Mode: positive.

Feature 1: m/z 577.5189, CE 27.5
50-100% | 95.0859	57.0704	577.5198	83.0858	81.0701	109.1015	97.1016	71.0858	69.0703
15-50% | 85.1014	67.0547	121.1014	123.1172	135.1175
The ion is C37H69O4+. Class: Glycerolipids. Confidence 1.00. RT = 21.3 min.
Assigned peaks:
- m/z 577.5198 C37H69O4+ precursor
- m/z 135.1175 C10H15+
- m/z 123.1172 C9H15+
- m/z 121.1014 C9H13+
- m/z 109.1015 C8H13+
- m/z 97.1016 C7H13+
- m/z 95.0859 C7H11+
- m/z 85.1014 C6H13+
- m/z 83.0858 C6H11+
- m/z 81.0701 C6H9+
- m/z 71.0858 C5H11+
- m/z 69.0703 C5H9+
- m/z 67.0547 C5H7+
- m/z 57.0704 C4H9+

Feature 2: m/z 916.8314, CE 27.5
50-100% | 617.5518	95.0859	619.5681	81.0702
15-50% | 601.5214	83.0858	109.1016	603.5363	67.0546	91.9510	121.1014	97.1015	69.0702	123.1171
Level 3: TG 55:3 | C58H106O6 | [M+NH4]+. RT = 21.4 min.
Assigned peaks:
- m/z 619.5681 C40H75O4+
- m/z 617.5518 C40H73O4+
- m/z 603.5363 C39H71O4+
- m/z 601.5214 C39H69O4+
- m/z 123.1171 C9H15+
- m/z 121.1014 C9H13+
- m/z 109.1016 C8H13+
- m/z 97.1015 C7H13+
- m/z 95.0859 C7H11+
- m/z 83.0858 C6H11+
- m/z 81.0702 C6H9+
- m/z 69.0702 C5H9+
- m/z 67.0546 C5H7+

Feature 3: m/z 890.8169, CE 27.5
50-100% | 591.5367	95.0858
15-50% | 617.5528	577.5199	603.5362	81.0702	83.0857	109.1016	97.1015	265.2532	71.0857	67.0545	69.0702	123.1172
Level 3: TG 53:2 | C56H104O6 | [M+NH4]+. RT = 21.3 min.
Assigned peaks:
- m/z 617.5528 C40H73O4+
- m/z 603.5362 C39H71O4+
- m/z 591.5367 C38H71O4+
- m/z 577.5199 C37H69O4+
- m/z 265.2532 C18H33O+
- m/z 123.1172 C9H15+
- m/z 109.1016 C8H13+
- m/z 97.1015 C7H13+
- m/z 95.0858 C7H11+
- m/z 83.0857 C6H11+
- m/z 81.0702 C6H9+
- m/z 71.0857 C5H11+
- m/z 69.0702 C5H9+
- m/z 67.0545 C5H7+

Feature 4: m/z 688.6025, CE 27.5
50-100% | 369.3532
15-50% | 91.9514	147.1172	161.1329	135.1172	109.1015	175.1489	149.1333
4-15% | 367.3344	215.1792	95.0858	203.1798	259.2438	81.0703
CE 20:5, C47H74O2, [M+NH4]+; cholesteryl ester by its class-specific fragments. RT = 21.0 min.
Assigned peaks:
- m/z 369.3532 C27H45+
- m/z 367.3344 C27H43+
- m/z 259.2438 C19H31+
- m/z 215.1792 C16H23+
- m/z 203.1798 C15H23+
- m/z 175.1489 C13H19+
- m/z 161.1329 C12H17+
- m/z 149.1333 C11H17+
- m/z 147.1172 C11H15+
- m/z 135.1172 C10H15+
- m/z 109.1015 C8H13+
- m/z 95.0858 C7H11+
- m/z 81.0703 C6H9+

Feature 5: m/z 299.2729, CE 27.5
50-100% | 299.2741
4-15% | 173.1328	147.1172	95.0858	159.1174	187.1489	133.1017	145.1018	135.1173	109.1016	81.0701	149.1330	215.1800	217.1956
The ion is C22H35+. Confidence 0.98. RT = 21.3 min.
Assigned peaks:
- m/z 299.2741 C22H35+ precursor
- m/z 217.1956 C16H25+ (C6H10 lost)
- m/z 215.1800 C16H23+ (C6H12 lost)
- m/z 187.1489 C14H19+
- m/z 173.1328 C13H17+
- m/z 159.1174 C12H15+
- m/z 149.1330 C11H17+
- m/z 147.1172 C11H15+
- m/z 145.1018 C11H13+
- m/z 135.1173 C10H15+
- m/z 133.1017 C10H13+
- m/z 109.1016 C8H13+
- m/z 95.0858 C7H11+
- m/z 81.0701 C6H9+

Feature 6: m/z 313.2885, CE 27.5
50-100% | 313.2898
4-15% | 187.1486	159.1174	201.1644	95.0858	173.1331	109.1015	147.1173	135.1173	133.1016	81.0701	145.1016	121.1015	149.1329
The ion is C23H37+. Confidence 0.90. RT = 21.3 min.
Assigned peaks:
- m/z 313.2898 C23H37+ precursor
- m/z 201.1644 C15H21+
- m/z 187.1486 C14H19+
- m/z 173.1331 C13H17+
- m/z 159.1174 C12H15+
- m/z 149.1329 C11H17+
- m/z 147.1173 C11H15+
- m/z 145.1016 C11H13+
- m/z 135.1173 C10H15+
- m/z 133.1016 C10H13+
- m/z 121.1015 C9H13+
- m/z 109.1015 C8H13+
- m/z 95.0858 C7H11+
- m/z 81.0701 C6H9+

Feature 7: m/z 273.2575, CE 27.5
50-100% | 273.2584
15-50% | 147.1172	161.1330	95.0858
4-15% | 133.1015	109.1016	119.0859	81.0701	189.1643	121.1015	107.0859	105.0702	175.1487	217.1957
The ion is C20H33+. Confidence 1.00. RT = 21.3 min.
Assigned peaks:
- m/z 273.2584 C20H33+ precursor
- m/z 217.1957 C16H25+ (C4H8 lost)
- m/z 189.1643 C14H21+ (C6H12 lost)
- m/z 175.1487 C13H19+ (C7H14 lost)
- m/z 161.1330 C12H17+
- m/z 147.1172 C11H15+
- m/z 133.1015 C10H13+
- m/z 121.1015 C9H13+
- m/z 119.0859 C9H11+
- m/z 109.1016 C8H13+
- m/z 107.0859 C8H11+
- m/z 105.0702 C8H9+
- m/z 95.0858 C7H11+
- m/z 81.0701 C6H9+

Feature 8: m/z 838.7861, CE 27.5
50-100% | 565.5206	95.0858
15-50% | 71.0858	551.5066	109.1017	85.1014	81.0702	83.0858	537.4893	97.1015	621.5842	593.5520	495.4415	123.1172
Lipid: TG 49:0 (C52H100O6, [M+NH4]+). Only the total of carbons and double bonds is known. RT = 21.3 min.
Assigned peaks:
- m/z 621.5842 C40H77O4+
- m/z 593.5520 C38H73O4+
- m/z 565.5206 C36H69O4+
- m/z 551.5066 C35H67O4+
- m/z 537.4893 C34H65O4+
- m/z 495.4415 C31H59O4+
- m/z 123.1172 C9H15+
- m/z 109.1017 C8H13+
- m/z 97.1015 C7H13+
- m/z 95.0858 C7H11+
- m/z 85.1014 C6H13+
- m/z 83.0858 C6H11+
- m/z 81.0702 C6H9+
- m/z 71.0858 C5H11+

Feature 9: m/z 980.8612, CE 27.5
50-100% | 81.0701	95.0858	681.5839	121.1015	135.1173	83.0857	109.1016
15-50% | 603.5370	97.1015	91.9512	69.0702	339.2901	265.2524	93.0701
[M+NH4]+ of TG 60:6, C63H110O6 (rule-based lipid annotation). RT = 21.2 min.
Assigned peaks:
- m/z 681.5839 C45H77O4+
- m/z 603.5370 C39H71O4+
- m/z 339.2901 C21H39O3+
- m/z 265.2524 C18H33O+
- m/z 135.1173 C10H15+
- m/z 121.1015 C9H13+
- m/z 109.1016 C8H13+
- m/z 97.1015 C7H13+
- m/z 95.0858 C7H11+
- m/z 93.0701 C7H9+
- m/z 83.0857 C6H11+
- m/z 81.0701 C6H9+
- m/z 69.0702 C5H9+

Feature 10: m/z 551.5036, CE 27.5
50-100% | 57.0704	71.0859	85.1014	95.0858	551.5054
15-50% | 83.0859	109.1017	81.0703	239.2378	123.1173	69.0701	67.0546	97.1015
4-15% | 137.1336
The ion is C35H67O4+. Class: Glycerolipids. Confidence 1.00. RT = 21.1 min.
Assigned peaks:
- m/z 551.5054 C35H67O4+ precursor
- m/z 239.2378 C16H31O+
- m/z 137.1336 C10H17+
- m/z 123.1173 C9H15+
- m/z 109.1017 C8H13+
- m/z 97.1015 C7H13+
- m/z 95.0858 C7H11+
- m/z 85.1014 C6H13+
- m/z 83.0859 C6H11+
- m/z 81.0703 C6H9+
- m/z 71.0859 C5H11+
- m/z 69.0701 C5H9+
- m/z 67.0546 C5H7+
- m/z 57.0704 C4H9+

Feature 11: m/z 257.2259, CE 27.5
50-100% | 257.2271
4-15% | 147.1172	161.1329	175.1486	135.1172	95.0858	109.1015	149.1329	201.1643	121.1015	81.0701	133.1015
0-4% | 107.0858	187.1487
The ion is C19H29+. Confidence 1.00. RT = 21.3 min.
Ranked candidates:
- 0.17 Androstane-3,17-diol, CC12CCC3C(CCC4CC(O)CCC43C)C1CCC2O as [M+H-2H2O]+
- 0.09 CC12CCCC1C1CC=C3CC(O)CCC3(C)C1CC2 as [M+H-H2O]+
- 0.09 CC12CCCC=C1CCC1C2CCC2(C)C(O)CCC12 as [M+H-H2O]+
- 0.65 other
Assigned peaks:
- m/z 257.2271 C19H29+ precursor
- m/z 201.1643 C15H21+ (C4H8 lost)
- m/z 187.1487 C14H19+ (C5H10 lost)
- m/z 175.1486 C13H19+ (C6H10 lost)
- m/z 161.1329 C12H17+ (C7H12 lost)
- m/z 149.1329 C11H17+
- m/z 147.1172 C11H15+
- m/z 135.1172 C10H15+
- m/z 133.1015 C10H13+
- m/z 121.1015 C9H13+
- m/z 109.1015 C8H13+
- m/z 107.0858 C8H11+
- m/z 95.0858 C7H11+
- m/z 81.0701 C6H9+

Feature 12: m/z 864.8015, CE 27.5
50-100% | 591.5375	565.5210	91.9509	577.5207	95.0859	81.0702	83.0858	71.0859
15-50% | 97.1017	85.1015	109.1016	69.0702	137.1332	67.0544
Level 3: TG 51:1 | C54H102O6 | [M+NH4]+. RT = 21.4 min.
Assigned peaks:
- m/z 591.5375 C38H71O4+
- m/z 577.5207 C37H69O4+
- m/z 565.5210 C36H69O4+
- m/z 137.1332 C10H17+
- m/z 109.1016 C8H13+
- m/z 97.1017 C7H13+
- m/z 95.0859 C7H11+
- m/z 85.1015 C6H13+
- m/z 83.0858 C6H11+
- m/z 81.0702 C6H9+
- m/z 71.0859 C5H11+
- m/z 69.0702 C5H9+
- m/z 67.0544 C5H7+

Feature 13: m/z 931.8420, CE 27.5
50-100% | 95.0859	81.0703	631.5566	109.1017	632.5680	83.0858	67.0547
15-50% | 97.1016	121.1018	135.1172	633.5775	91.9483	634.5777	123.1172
The ion is C58H111N2O6+. Another ion of the same compound would help confirm this. Confidence 0.93. RT = 21.2 min.
Assigned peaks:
- m/z 634.5777 C40H76NO4+
- m/z 633.5775 C36H77N2O6+
- m/z 632.5680 C40H74NO4+
- m/z 135.1172 C10H15+
- m/z 123.1172 C9H15+
- m/z 121.1018 C9H13+
- m/z 109.1017 C8H13+
- m/z 97.1016 C7H13+
- m/z 95.0859 C7H11+
- m/z 83.0858 C6H11+
- m/z 81.0703 C6H9+
- m/z 67.0547 C5H7+

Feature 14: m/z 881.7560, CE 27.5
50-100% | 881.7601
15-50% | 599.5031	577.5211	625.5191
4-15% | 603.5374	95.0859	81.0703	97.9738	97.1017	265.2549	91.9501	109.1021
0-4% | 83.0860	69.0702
Ion C55H102NaO6+, likely [M+Na]+ of C55H102O6; structure open. Confidence 0.94. RT = 21.1 min.
Assigned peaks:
- m/z 881.7601 C55H102NaO6+ precursor
- m/z 625.5191 C39H70NaO4+
- m/z 265.2549 C18H33O+
- m/z 109.1021 C8H13+
- m/z 97.1017 C7H13+
- m/z 95.0859 C7H11+
- m/z 83.0860 C6H11+
- m/z 81.0703 C6H9+
- m/z 69.0702 C5H9+

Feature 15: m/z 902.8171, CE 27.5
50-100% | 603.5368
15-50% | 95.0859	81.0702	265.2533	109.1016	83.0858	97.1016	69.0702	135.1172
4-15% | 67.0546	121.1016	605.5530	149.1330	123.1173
Lipid: TG 54:3 (C57H104O6, [M+NH4]+). RT = 21.1 min.
Assigned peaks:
- m/z 605.5530 C39H73O4+
- m/z 603.5368 C39H71O4+
- m/z 265.2533 C18H33O+
- m/z 149.1330 C11H17+
- m/z 135.1172 C10H15+
- m/z 123.1173 C9H15+
- m/z 121.1016 C9H13+
- m/z 109.1016 C8H13+
- m/z 97.1016 C7H13+
- m/z 95.0859 C7H11+
- m/z 83.0858 C6H11+
- m/z 81.0702 C6H9+
- m/z 69.0702 C5H9+
- m/z 67.0546 C5H7+

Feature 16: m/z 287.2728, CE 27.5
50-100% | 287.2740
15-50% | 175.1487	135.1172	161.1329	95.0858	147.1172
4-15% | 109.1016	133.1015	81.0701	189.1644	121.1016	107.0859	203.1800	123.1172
The ion is C21H35+. Confidence 0.99. RT = 21.3 min.
Assigned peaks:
- m/z 287.2740 C21H35+ precursor
- m/z 203.1800 C15H23+ (C6H12 lost)
- m/z 189.1644 C14H21+ (C7H14 lost)
- m/z 175.1487 C13H19+
- m/z 161.1329 C12H17+
- m/z 147.1172 C11H15+
- m/z 135.1172 C10H15+
- m/z 133.1015 C10H13+
- m/z 123.1172 C9H15+
- m/z 121.1016 C9H13+
- m/z 109.1016 C8H13+
- m/z 107.0859 C8H11+
- m/z 95.0858 C7H11+
- m/z 81.0701 C6H9+

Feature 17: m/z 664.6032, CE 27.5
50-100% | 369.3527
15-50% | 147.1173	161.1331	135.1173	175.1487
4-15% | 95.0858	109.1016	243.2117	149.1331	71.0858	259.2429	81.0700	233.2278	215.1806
cholesteryl ester; CE 18:3; C45H74O2; [M+NH4]+. RT = 21.3 min.
Assigned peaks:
- m/z 369.3527 C27H45+
- m/z 259.2429 C19H31+
- m/z 243.2117 C18H27+
- m/z 233.2278 C17H29+
- m/z 215.1806 C16H23+
- m/z 175.1487 C13H19+
- m/z 161.1331 C12H17+
- m/z 149.1331 C11H17+
- m/z 147.1173 C11H15+
- m/z 135.1173 C10H15+
- m/z 109.1016 C8H13+
- m/z 95.0858 C7H11+
- m/z 81.0700 C6H9+
- m/z 71.0858 C5H11+

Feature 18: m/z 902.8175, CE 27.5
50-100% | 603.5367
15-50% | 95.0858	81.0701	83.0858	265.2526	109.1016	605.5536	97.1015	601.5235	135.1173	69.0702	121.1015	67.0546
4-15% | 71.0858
triacylglycerol; TG 54:3; C57H104O6; [M+NH4]+. RT = 21.5 min.
Assigned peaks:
- m/z 605.5536 C39H73O4+
- m/z 603.5367 C39H71O4+
- m/z 601.5235 C39H69O4+
- m/z 265.2526 C18H33O+
- m/z 135.1173 C10H15+
- m/z 121.1015 C9H13+
- m/z 109.1016 C8H13+
- m/z 97.1015 C7H13+
- m/z 95.0858 C7H11+
- m/z 83.0858 C6H11+
- m/z 81.0701 C6H9+
- m/z 71.0858 C5H11+
- m/z 69.0702 C5H9+
- m/z 67.0546 C5H7+

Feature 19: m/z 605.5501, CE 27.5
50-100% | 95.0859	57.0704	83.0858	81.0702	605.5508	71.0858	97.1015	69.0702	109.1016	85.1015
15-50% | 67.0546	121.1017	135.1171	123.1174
The ion is C39H73O4+. Class: Glycerolipids. Confidence 1.00. RT = 21.4 min.
Assigned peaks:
- m/z 605.5508 C39H73O4+ precursor
- m/z 135.1171 C10H15+
- m/z 123.1174 C9H15+
- m/z 121.1017 C9H13+
- m/z 109.1016 C8H13+
- m/z 97.1015 C7H13+
- m/z 95.0859 C7H11+
- m/z 85.1015 C6H13+
- m/z 83.0858 C6H11+
- m/z 81.0702 C6H9+
- m/z 71.0858 C5H11+
- m/z 69.0702 C5H9+
- m/z 67.0546 C5H7+
- m/z 57.0704 C4H9+

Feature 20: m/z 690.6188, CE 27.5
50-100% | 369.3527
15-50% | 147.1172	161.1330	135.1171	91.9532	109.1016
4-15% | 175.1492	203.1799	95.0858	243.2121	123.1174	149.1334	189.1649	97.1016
Fragments are those of a cholesteryl ester. Mass fits CE 20:4, C47H76O2, as [M+NH4]+. The chain is known only by its carbons and double bonds. RT = 21.4 min.
Assigned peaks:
- m/z 369.3527 C27H45+
- m/z 243.2121 C18H27+
- m/z 203.1799 C15H23+
- m/z 189.1649 C14H21+
- m/z 175.1492 C13H19+
- m/z 161.1330 C12H17+
- m/z 149.1334 C11H17+
- m/z 147.1172 C11H15+
- m/z 135.1171 C10H15+
- m/z 123.1174 C9H15+
- m/z 109.1016 C8H13+
- m/z 97.1016 C7H13+
- m/z 95.0858 C7H11+

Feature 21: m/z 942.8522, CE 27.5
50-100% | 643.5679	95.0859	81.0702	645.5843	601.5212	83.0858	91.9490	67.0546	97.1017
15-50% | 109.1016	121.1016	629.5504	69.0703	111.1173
Level 3: TG 57:4 | C60H108O6 | [M+NH4]+. RT = 21.2 min.
Assigned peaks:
- m/z 645.5843 C42H77O4+
- m/z 643.5679 C42H75O4+
- m/z 629.5504 C41H73O4+
- m/z 601.5212 C39H69O4+
- m/z 121.1016 C9H13+
- m/z 111.1173 C8H15+
- m/z 109.1016 C8H13+
- m/z 97.1017 C7H13+
- m/z 95.0859 C7H11+
- m/z 83.0858 C6H11+
- m/z 81.0702 C6H9+
- m/z 69.0703 C5H9+
- m/z 67.0546 C5H7+

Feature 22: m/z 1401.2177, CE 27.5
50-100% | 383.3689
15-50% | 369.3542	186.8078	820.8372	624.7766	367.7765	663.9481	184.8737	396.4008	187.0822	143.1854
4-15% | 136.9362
Not annotated. RT = 21.2 min

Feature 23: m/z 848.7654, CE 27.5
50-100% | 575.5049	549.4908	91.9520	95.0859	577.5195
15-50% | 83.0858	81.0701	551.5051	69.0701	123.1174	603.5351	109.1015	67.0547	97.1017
[M+NH4]+ of TG 50:2, C53H98O6 (rule-based lipid annotation). Sum composition; the individual chains are not resolved. RT = 21.3 min.
Assigned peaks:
- m/z 603.5351 C39H71O4+
- m/z 577.5195 C37H69O4+
- m/z 575.5049 C37H67O4+
- m/z 551.5051 C35H67O4+
- m/z 549.4908 C35H65O4+
- m/z 123.1174 C9H15+
- m/z 109.1015 C8H13+
- m/z 97.1017 C7H13+
- m/z 95.0859 C7H11+
- m/z 83.0858 C6H11+
- m/z 81.0701 C6H9+
- m/z 69.0701 C5H9+
- m/z 67.0547 C5H7+

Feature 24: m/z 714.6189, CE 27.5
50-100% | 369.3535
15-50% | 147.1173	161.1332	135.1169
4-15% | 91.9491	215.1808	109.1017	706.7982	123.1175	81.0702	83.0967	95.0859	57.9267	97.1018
[M+NH4]+ of CE 22:6, C49H76O2 (rule-based lipid annotation). RT = 21.1 min.
Assigned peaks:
- m/z 369.3535 C27H45+
- m/z 215.1808 C16H23+
- m/z 161.1332 C12H17+
- m/z 147.1173 C11H15+
- m/z 135.1169 C10H15+
- m/z 123.1175 C9H15+
- m/z 109.1017 C8H13+
- m/z 97.1018 C7H13+
- m/z 95.0859 C7H11+
- m/z 81.0702 C6H9+

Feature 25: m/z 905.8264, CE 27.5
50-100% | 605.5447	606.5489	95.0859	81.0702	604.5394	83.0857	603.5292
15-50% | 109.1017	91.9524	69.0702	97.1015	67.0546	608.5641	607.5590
The ion is C56H109N2O6+. Another ion of the same compound would help confirm this. Confidence 0.98. RT = 21.2 min.
Assigned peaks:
- m/z 608.5641 C38H74NO4+
- m/z 606.5489 C38H72NO4+
- m/z 605.5447 C34H73N2O6+
- m/z 603.5292 C34H71N2O6+
- m/z 109.1017 C8H13+
- m/z 97.1015 C7H13+
- m/z 95.0859 C7H11+
- m/z 83.0857 C6H11+
- m/z 81.0702 C6H9+
- m/z 69.0702 C5H9+
- m/z 67.0546 C5H7+

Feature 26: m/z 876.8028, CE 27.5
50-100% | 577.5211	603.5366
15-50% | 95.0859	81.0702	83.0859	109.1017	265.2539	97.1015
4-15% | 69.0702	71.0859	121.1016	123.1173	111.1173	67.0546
Level 3: TG 52:2 | C55H102O6 | [M+NH4]+. Sum composition; the individual chains are not resolved. RT = 21.2 min.
Assigned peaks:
- m/z 603.5366 C39H71O4+
- m/z 577.5211 C37H69O4+
- m/z 265.2539 C18H33O+
- m/z 123.1173 C9H15+
- m/z 121.1016 C9H13+
- m/z 111.1173 C8H15+
- m/z 109.1017 C8H13+
- m/z 97.1015 C7H13+
- m/z 95.0859 C7H11+
- m/z 83.0859 C6H11+
- m/z 81.0702 C6H9+
- m/z 71.0859 C5H11+
- m/z 69.0702 C5H9+
- m/z 67.0546 C5H7+

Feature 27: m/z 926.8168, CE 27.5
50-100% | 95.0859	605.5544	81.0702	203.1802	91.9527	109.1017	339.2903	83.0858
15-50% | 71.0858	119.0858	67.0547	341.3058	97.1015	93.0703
[M+NH4]+ of TG 56:5, C59H104O6 (rule-based lipid annotation). RT = 21.2 min.
Assigned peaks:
- m/z 605.5544 C39H73O4+
- m/z 341.3058 C21H41O3+
- m/z 339.2903 C21H39O3+
- m/z 203.1802 C15H23+
- m/z 119.0858 C9H11+
- m/z 109.1017 C8H13+
- m/z 97.1015 C7H13+
- m/z 95.0859 C7H11+
- m/z 93.0703 C7H9+
- m/z 83.0858 C6H11+
- m/z 81.0702 C6H9+
- m/z 71.0858 C5H11+
- m/z 67.0547 C5H7+

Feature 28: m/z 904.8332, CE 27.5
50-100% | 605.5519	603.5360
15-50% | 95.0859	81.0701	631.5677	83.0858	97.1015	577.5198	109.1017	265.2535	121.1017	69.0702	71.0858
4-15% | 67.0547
[M+NH4]+ of TG 54:2, C57H106O6 (rule-based lipid annotation). RT = 21.5 min.
Assigned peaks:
- m/z 631.5677 C41H75O4+
- m/z 605.5519 C39H73O4+
- m/z 603.5360 C39H71O4+
- m/z 577.5198 C37H69O4+
- m/z 265.2535 C18H33O+
- m/z 121.1017 C9H13+
- m/z 109.1017 C8H13+
- m/z 97.1015 C7H13+
- m/z 95.0859 C7H11+
- m/z 83.0858 C6H11+
- m/z 81.0701 C6H9+
- m/z 71.0858 C5H11+
- m/z 69.0702 C5H9+
- m/z 67.0547 C5H7+

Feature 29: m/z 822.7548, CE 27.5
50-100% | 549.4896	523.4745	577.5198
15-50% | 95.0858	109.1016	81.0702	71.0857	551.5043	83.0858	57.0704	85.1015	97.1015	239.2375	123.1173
Lipid: TG 48:1 (C51H96O6, [M+NH4]+). Only the total of carbons and double bonds is known. RT = 21.0 min.
Assigned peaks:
- m/z 577.5198 C37H69O4+
- m/z 551.5043 C35H67O4+
- m/z 549.4896 C35H65O4+
- m/z 523.4745 C33H63O4+
- m/z 239.2375 C16H31O+
- m/z 123.1173 C9H15+
- m/z 109.1016 C8H13+
- m/z 97.1015 C7H13+
- m/z 95.0858 C7H11+
- m/z 85.1015 C6H13+
- m/z 83.0858 C6H11+
- m/z 81.0702 C6H9+
- m/z 71.0857 C5H11+
- m/z 57.0704 C4H9+

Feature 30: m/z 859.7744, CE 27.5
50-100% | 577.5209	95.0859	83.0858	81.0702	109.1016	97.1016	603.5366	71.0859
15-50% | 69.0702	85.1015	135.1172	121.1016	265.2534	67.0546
Ion C55H103O6+, likely [M+H]+ of C55H102O6; structure open. Class: Glycerolipids. Confidence 0.99. RT = 21.0 min.
Assigned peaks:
- m/z 603.5366 C39H71O4+
- m/z 577.5209 C37H69O4+
- m/z 265.2534 C18H33O+
- m/z 135.1172 C10H15+
- m/z 121.1016 C9H13+
- m/z 109.1016 C8H13+
- m/z 97.1016 C7H13+
- m/z 95.0859 C7H11+
- m/z 85.1015 C6H13+
- m/z 83.0858 C6H11+
- m/z 81.0702 C6H9+
- m/z 71.0859 C5H11+
- m/z 69.0702 C5H9+
- m/z 67.0546 C5H7+

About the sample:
Acquired on: Thermo Q Exactive Orbitrap
Sample: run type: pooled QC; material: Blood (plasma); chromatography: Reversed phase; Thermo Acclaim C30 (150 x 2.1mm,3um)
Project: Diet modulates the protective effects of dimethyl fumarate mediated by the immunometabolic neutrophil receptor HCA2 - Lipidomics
